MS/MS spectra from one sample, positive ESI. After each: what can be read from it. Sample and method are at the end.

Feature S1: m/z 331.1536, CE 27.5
72.081 <0.127>
91.055 <0.173> (C7H7+)
119.049 <0.227> (C8H7O+)
129.070 <0.148> (C10H9+)
135.080 <0.136> (C9H11O+ (loss of C10H12O4))
137.059 <1.000> (C8H9O2+ (loss of C11H14O3))
149.060 <0.266> (C9H9O2+ (loss of C10H14O3))
151.075 <0.904> (C9H11O2+ (loss of C10H12O3))
157.065 <0.138> (C11H9O+ (loss of C8H14O4))
161.059 <0.244> (C10H9O2+ (loss of C9H14O3))
163.075 <0.199> (C10H11O2+ (loss of C9H12O3))
189.090 <0.289> (C12H13O2+ (loss of C7H10O3))
195.080 <0.215> (C14H11O+ (loss of C5H12O4))
210.067 <0.123> (C14H10O2+•)
213.090 <0.149> (C14H13O2+ (loss of C5H10O3))
221.060 <0.208>
225.090 <0.317> (C15H13O2+ (loss of C4H10O3))
227.106 <0.356> (C15H15O2+ (loss of C4H8O3))
253.086 <0.444> (C16H13O3+ (loss of C3H10O2))
253.120 <0.226>
255.101 <0.202> (C16H15O3+ (loss of C3H8O2))
270.052 <0.152>
285.112 <0.197> (C17H17O4+ (loss of C2H6O))
287.127 <0.519> (C17H19O4+ (loss of C2H4O))
313.143 <0.241> (C19H21O4+ (loss of H2O))
315.049 <0.551>
316.058 <0.167>
331.153 <0.194> (C19H23O5+ (precursor))
ID: Ion C19H23O5+, likely [M+H]+ of C19H22O5; structure open. Estimated probability 0.91.

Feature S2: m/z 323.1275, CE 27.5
105.070 <0.078> (C8H9+)
109.065 <0.022>
115.055 <0.023>
133.065 <0.072> (C9H9O+ (loss of C11H10O3))
137.060 <0.623> (C8H9O2+ (loss of C12H10O2))
146.036 <0.039>
161.059 <0.831> (C10H9O2+ (loss of C10H10O2))
199.075 <0.109> (C13H11O2+ (loss of C7H8O2))
202.076 <0.038>
203.085 <0.148> (C16H11+ (loss of C4H8O4))
220.088 <0.047>
231.080 <0.435> (C17H11O+ (loss of C3H8O3))
232.088 <0.066>
235.111 <0.018>
248.083 <0.150> (C17H12O2+•)
259.075 <0.394> (C18H11O2+ (loss of C2H8O2))
260.083 <0.262> (C18H12O2+•)
262.098 <0.020>
263.106 <0.331> (C18H15O2+ (loss of C2H4O2))
275.068 <0.020>
276.077 <0.265>
277.085 <0.061> (C18H13O3+ (loss of C2H6O))
291.101 <0.766> (C19H15O3+ (loss of CH4O))
292.108 <0.063>
293.081 <0.054> (C18H13O4+ (loss of C2H6))
295.132 <0.019>
308.104 <0.103> (C19H16O4+•)
323.127 <1.000> (C20H19O4+ (precursor))
ID: Composition C20H19O4+; not identified further. Estimated probability 1.00.

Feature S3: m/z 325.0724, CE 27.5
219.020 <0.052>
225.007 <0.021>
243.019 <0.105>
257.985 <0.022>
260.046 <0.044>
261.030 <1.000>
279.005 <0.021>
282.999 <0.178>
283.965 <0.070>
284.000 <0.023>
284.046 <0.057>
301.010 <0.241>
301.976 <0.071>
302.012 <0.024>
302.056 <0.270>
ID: No annotation.

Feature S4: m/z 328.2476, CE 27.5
55.055 <0.057> (C4H7+)
57.071 <0.164> (C4H9+)
67.055 <0.112> (C5H7+)
69.071 <0.121> (C5H9+)
71.086 <0.056> (C5H11+)
81.070 <0.148> (C6H9+)
83.086 <0.054> (C6H11+)
87.045 <0.065> (C4H7O2+)
91.055 <0.056> (C7H7+)
93.070 <0.046> (C7H9+)
95.086 <0.231> (C7H11+)
97.065 <0.043> (C6H9O+)
101.060 <0.156> (C5H9O2+)
109.101 <0.153> (C8H13+)
111.044 <0.167> (C6H7O2+)
119.085 <0.053> (C9H11+)
121.101 <0.045> (C9H13+)
139.076 <0.162> (C8H11O2+ (loss of C10H23NO2))
142.159 <0.249> (C9H20N+ (loss of C9H14O4))
168.174 <0.139> (C11H22N+ (loss of C7H12O4))
170.154 <0.047> (C10H20NO+ (loss of C8H14O3))
282.207 <0.049> (C16H28NO3+ (loss of C2H6O))
287.304 <0.065>
292.227 <0.226> (C18H30NO2+ (loss of 2 H2O))
293.211 <0.246> (C18H29O3+ (loss of H2O + NH3))
310.237 <0.430> (C18H32NO3+ (loss of H2O))
310.274 <0.040>
328.247 <1.000> (C18H34NO4+ (precursor))
ID: Ion C18H34NO4+, likely [M+H]+ of C18H33NO4; structure open. Estimated probability 0.85.
Structure candidates for C18H33NO4 [M+H]+, most likely first: 10-nitrooleic acid, CCCCCCCCC(=CCCCCCCCC(=O)O)[N+](=O)[O-]: 0.15 | 9-nitrooctadecenoic acid, CCCCCCCCC=C(CCCCCCCC(=O)O)[N+](=O)[O-]: 0.03 | other: 0.82

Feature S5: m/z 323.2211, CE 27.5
81.070 <0.141> (C6H9+)
95.086 <0.169> (C7H11+)
105.070 <0.130> (C8H9+)
106.029 <0.123>
107.086 <0.112> (C8H11+)
109.101 <0.964> (C8H13+)
119.085 <0.115> (C9H11+)
121.064 <0.098> (C8H9O+)
121.101 <0.107> (C9H13+)
124.039 <0.151>
131.085 <0.098> (C10H11+ (loss of C9H20O4))
137.060 <0.184> (C8H9O2+ (loss of C11H22O2))
145.100 <0.133> (C11H13+ (loss of C8H18O4))
161.059 <0.240> (C10H9O2+ (loss of C9H22O2))
161.096 <0.109> (C11H13O+ (loss of C8H18O3))
171.116 <0.099> (C13H15+ (loss of C6H16O4))
185.132 <0.100>
187.112 <0.127>
205.122 <0.104> (C13H17O2+ (loss of C6H14O2))
223.132 <0.105>
227.179 <0.268> (C17H23+ (loss of C2H8O4))
231.081 <0.131>
259.075 <0.112>
269.188 <0.214>
287.199 <0.283>
291.101 <0.192>
305.210 <0.564> (C19H29O3+ (loss of H2O))
323.221 <1.000> (C19H31O4+ (precursor))
ID: Composition C19H31O4+; not identified further. Estimated probability 0.98.
Structure candidates for C19H30O4 [M+H]+, most likely first: CC12CCC3C(CCC4=CC(O)C(O)CC43CO)C1CCC2O: 0.08 | CC12CCCCC1=CCC1C2CCC2(C(O)(O)O)C(O)CCC12: 0.06 | other: 0.86

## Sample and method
Organism listed for the study: Oryza sativa
MS platform: Q Exactive
Title: Reference metabolome of Oryza sativa, several tissues, redundant spectra removed
